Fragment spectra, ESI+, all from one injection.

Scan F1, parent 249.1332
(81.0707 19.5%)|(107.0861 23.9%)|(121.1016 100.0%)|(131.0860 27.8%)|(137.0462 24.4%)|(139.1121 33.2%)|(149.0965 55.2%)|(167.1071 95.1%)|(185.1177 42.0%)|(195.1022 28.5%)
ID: Ion C11H21O6+, likely [M+H]+ of C11H20O6; structure open. (p = 0.81). Retention 10.2 min.
Peaks: m/z 81.0707 C6H9+ | m/z 107.0861 C8H11+ | m/z 121.1016 C9H13+ | m/z 131.0860 C10H11+ | m/z 139.1121 C9H15O+ | m/z 149.0965 C10H13O+ | m/z 167.1071 C10H15O2+ loss of CH6O4 | m/z 185.1177 C10H17O3+ loss of CH2O2 + H2O | m/z 195.1022 C11H15O3+ loss of 3 H2O
Chance of each structure for C11H20O6 [M+H]+: 0.42 2,3-dihydroxyundecanedioic acid, O=C(O)CCCCCCCC(O)C(O)C(=O)O | 0.58 none of these

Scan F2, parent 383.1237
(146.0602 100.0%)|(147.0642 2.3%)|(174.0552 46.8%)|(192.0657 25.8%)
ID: The ion is C20H19N2O6+. Likely class: Indoles and derivatives. (p = 0.94). Retention 10.1 min.
Peaks: m/z 146.0602 C9H8NO+ | m/z 174.0552 C10H8NO2+ | m/z 192.0657 C10H10NO3+

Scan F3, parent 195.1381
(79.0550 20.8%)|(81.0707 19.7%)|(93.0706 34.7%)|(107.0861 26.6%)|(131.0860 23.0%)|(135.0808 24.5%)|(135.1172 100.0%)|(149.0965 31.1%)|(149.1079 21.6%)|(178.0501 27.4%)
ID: The ion is C12H19O2+. Possibly formed in the source. (p = 1.00). Retention 10.1 min.
Peaks: m/z 79.0550 C6H7+ | m/z 81.0707 C6H9+ | m/z 93.0706 C7H9+ | m/z 107.0861 C8H11+ loss of C4H8O2 | m/z 131.0860 C10H11+ loss of C2H8O2 | m/z 135.0808 C9H11O+ loss of C3H8O | m/z 135.1172 C10H15+ loss of C2H4O2 | m/z 149.0965 C10H13O+ loss of C2H6O

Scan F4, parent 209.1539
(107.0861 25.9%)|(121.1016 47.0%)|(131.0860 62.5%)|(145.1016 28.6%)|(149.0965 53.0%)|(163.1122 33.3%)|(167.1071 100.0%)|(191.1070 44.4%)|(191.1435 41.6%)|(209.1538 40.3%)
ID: The ion is C13H21O2+. (p = 1.00). Retention 10.1 min.
Peaks: m/z 107.0861 C8H11+ | m/z 121.1016 C9H13+ loss of C4H8O2 | m/z 131.0860 C10H11+ loss of C3H10O2 | m/z 145.1016 C11H13+ loss of C2H8O2 | m/z 149.0965 C10H13O+ loss of C3H8O | m/z 163.1122 C11H15O+ loss of C2H6O | m/z 167.1071 C10H15O2+ loss of C3H6 | m/z 191.1435 C13H19O+ loss of H2O | m/z 209.1538 precursor

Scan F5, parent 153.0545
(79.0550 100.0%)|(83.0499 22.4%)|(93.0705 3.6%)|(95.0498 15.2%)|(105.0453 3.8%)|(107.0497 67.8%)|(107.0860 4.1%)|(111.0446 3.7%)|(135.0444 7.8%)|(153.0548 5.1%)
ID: The ion is C8H9O3+. (p = 1.00). Retention 10.2 min.
Peaks: m/z 79.0550 C6H7+ loss of C2H2O3 | m/z 83.0499 C5H7O+ loss of C3H2O2 | m/z 95.0498 C6H7O+ loss of C2H2O2 | m/z 107.0497 C7H7O+ loss of CH2O2 | m/z 135.0444 C8H7O2+ loss of H2O | m/z 153.0548 precursor

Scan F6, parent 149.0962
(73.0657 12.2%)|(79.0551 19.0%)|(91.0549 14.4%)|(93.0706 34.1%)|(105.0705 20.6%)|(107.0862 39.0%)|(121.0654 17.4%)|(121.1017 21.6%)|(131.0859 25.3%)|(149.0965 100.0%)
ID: The ion is C10H13O+. (p = 1.00) May be an in-source fragment of F1. Retention 10.1 min.
Peaks: m/z 73.0657 C4H9O+ loss of C6H4 | m/z 79.0551 C6H7+ loss of C4H6O | m/z 91.0549 C7H7+ loss of C3H6O | m/z 93.0706 C7H9+ loss of C3H4O | m/z 105.0705 C8H9+ loss of C2H4O | m/z 107.0862 C8H11+ loss of C2H2O | m/z 121.0654 C8H9O+ loss of C2H4 | m/z 121.1017 C9H13+ loss of CO | m/z 131.0859 C10H11+ loss of H2O | m/z 149.0965 precursor

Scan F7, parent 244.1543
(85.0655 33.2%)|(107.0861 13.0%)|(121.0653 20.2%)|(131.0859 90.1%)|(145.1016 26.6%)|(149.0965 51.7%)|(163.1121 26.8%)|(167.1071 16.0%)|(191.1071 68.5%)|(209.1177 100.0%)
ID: The ion is C12H22NO4+. Likely class: Fatty Acyls. (p = 1.00). Retention 10.2 min.
Peaks: m/z 85.0655 C5H9O+ | m/z 107.0861 C8H11+ | m/z 121.0653 C8H9O+ | m/z 131.0859 C10H11+ | m/z 145.1016 C11H13+ loss of CH9NO4 | m/z 149.0965 C10H13O+ loss of C2H9NO3 | m/z 163.1121 C11H15O+ loss of CH7NO3 | m/z 167.1071 C10H15O2+ loss of C2H7NO2 | m/z 191.1071 C12H15O2+ loss of 2 H2O + NH3 | m/z 209.1177 C12H17O3+ loss of H2O + NH3

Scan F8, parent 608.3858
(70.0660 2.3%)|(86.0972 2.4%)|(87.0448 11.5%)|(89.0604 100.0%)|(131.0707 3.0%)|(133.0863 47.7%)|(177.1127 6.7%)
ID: C26H54O14, [M+NH4]+: HO-PEG13-OH or an isomer (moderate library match). OCCOCCOCCOCCOCCOCCOCCOCCOCCOCCOCCOCCOCCO. Retention 10.1 min.
Peaks: m/z 87.0448 C4H7O2+ | m/z 89.0604 C4H9O2+ | m/z 133.0863 C6H13O3+ | m/z 177.1127 C8H17O4+

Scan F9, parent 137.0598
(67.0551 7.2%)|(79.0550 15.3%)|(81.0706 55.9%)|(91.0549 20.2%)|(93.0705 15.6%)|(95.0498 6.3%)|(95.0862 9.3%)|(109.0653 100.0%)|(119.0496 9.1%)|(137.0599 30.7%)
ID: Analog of 4-Methylcatechol (Cc1ccc(O)c(O)c1); mass difference +12.0000, +C. Formula C8H8O2, [M+H]+. The scaffold is a hypothesis. Retention 10.1 min.
Peaks: m/z 67.0551 C5H7+ loss of C3H2O2 | m/z 79.0550 C6H7+ loss of C2H2O2 | m/z 81.0706 C6H9+ loss of C2O2 | m/z 91.0549 C7H7+ loss of CH2O2 | m/z 93.0705 C7H9+ loss of CO2 | m/z 95.0498 C6H7O+ loss of C2H2O | m/z 109.0653 C7H9O+ loss of CO | m/z 119.0496 C8H7O+ loss of H2O | m/z 137.0599 precursor

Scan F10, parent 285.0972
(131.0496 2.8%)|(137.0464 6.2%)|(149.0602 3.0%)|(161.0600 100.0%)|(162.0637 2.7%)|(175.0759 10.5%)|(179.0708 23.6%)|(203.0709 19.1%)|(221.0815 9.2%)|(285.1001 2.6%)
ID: The ion is C13H17O7+. (p = 0.96). Retention 10.1 min.
Peaks: m/z 161.0600 C10H9O2+ | m/z 175.0759 C11H11O2+ | m/z 179.0708 C10H11O3+ | m/z 203.0709 C12H11O3+ loss of CH6O4 | m/z 221.0815 C12H13O4+ loss of CH2O2 + H2O | m/z 285.1001 precursor

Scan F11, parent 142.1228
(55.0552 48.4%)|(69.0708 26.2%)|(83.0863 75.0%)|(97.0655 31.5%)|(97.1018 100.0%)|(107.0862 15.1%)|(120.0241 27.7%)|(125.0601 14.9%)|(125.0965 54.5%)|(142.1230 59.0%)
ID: Best ion formula, uncertain: C8H16NO+. (p = 0.81). Retention 10.1 min.
Peaks: m/z 55.0552 C4H7+ loss of C4H9NO | m/z 69.0708 C5H9+ loss of C3H7NO | m/z 83.0863 C6H11+ loss of C2H5NO | m/z 97.0655 C6H9O+ loss of C2H7N | m/z 97.1018 C7H13+ loss of CH3NO | m/z 107.0862 C8H11+ loss of H2O + NH3 | m/z 125.0965 C8H13O+ loss of NH3 | m/z 142.1230 precursor

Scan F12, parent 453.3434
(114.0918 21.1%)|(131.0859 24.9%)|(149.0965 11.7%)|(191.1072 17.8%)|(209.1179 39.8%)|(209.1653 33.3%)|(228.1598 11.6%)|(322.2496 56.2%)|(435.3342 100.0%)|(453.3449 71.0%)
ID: The ion is C24H45N4O4+. Likely class: Lactams. (p = 0.99). Retention 10.2 min.
Peaks: m/z 114.0918 C6H12NO+ | m/z 131.0859 C10H11+ | m/z 149.0965 C10H13O+ | m/z 191.1072 C12H15O2+ | m/z 209.1179 C12H17O3+ | m/z 209.1653 C12H21N2O+ | m/z 228.1598 C12H22NO3+ | m/z 322.2496 C18H32N3O2+ | m/z 435.3342 C24H43N4O3+ loss of H2O | m/z 453.3449 precursor

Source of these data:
Organism: Mus musculus
Acquired on: Q-Exactive
Study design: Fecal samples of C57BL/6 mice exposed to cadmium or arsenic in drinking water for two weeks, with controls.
Material: feces
Time: 2 weeks exposure
Medium: drinking water
Strain: C57BL/6
Method: nanoLC Q-Exactive positive DDA
Title: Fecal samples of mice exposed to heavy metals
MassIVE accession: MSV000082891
